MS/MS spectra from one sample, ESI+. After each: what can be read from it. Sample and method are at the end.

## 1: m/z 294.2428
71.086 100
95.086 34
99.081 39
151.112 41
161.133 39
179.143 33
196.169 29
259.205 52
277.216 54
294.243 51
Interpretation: The ion is C18H32NO2+. Estimated probability 0.97.

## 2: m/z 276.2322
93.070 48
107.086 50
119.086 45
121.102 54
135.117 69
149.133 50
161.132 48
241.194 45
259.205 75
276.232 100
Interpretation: The ion is C18H30NO+. Estimated probability 0.97.

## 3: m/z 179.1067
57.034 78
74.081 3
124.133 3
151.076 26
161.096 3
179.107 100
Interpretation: Ion C11H15O2+, likely [M+H]+ of C11H14O2; structure open. Estimated probability 0.92.
Possible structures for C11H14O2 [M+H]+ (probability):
  1-(4-ethoxyphenyl)propan-1-one, CCOc1ccc(C(=O)CC)cc1, p=0.40
  something else, p=0.60

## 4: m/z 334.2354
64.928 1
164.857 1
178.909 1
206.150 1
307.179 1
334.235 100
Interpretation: Unknown.

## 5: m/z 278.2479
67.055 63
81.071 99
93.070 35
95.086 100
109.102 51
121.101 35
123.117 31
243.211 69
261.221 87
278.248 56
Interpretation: The ion is C18H32NO+. Estimated probability 0.96.

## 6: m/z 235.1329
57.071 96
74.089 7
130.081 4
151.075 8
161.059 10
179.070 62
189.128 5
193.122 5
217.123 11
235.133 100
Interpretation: Ion C14H19O3+, likely [M+H]+ of C14H18O3; structure open. Estimated probability 0.94.
Possible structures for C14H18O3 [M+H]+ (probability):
  7-tert-butyl-5,8-dihydroxy-3,4-dihydro-2H-naphthalen-1-one, CC(C)(C)c1cc(O)c2c(c1O)C(=O)CCC2, p=0.09
  1-(3-acetyl-5-tert-butyl-2-hydroxyphenyl)ethanone, CC(=O)c1cc(C(C)(C)C)cc(C(C)=O)c1O, p=0.04
  CC(C)(C)c1cc(C(=O)O)c(O)c2c1CCC2, p=0.04
  something else, p=0.83

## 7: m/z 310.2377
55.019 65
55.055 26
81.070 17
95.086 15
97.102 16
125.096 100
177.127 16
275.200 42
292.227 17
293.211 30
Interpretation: The ion is C18H32NO3+. Estimated probability 0.98.

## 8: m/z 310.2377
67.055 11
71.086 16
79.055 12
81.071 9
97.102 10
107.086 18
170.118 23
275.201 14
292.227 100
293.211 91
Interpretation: The ion is C18H32NO3+. Estimated probability 1.00.

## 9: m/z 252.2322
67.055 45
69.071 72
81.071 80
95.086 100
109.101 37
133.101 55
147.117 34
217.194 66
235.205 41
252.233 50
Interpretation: The ion is C16H30NO+. Estimated probability 1.00.

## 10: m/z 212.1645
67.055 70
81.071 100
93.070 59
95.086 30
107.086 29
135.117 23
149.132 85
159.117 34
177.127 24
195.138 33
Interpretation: The ion is C12H22NO2+. Estimated probability 1.00.

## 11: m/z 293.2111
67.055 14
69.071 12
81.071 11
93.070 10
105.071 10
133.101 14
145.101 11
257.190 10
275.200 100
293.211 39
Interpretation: The ion is C18H29O3+. Class: Fatty Acyls. Estimated probability 1.00.

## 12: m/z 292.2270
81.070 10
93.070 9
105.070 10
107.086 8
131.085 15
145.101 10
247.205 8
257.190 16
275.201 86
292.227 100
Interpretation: The ion is C18H30NO2+. Estimated probability 0.97.
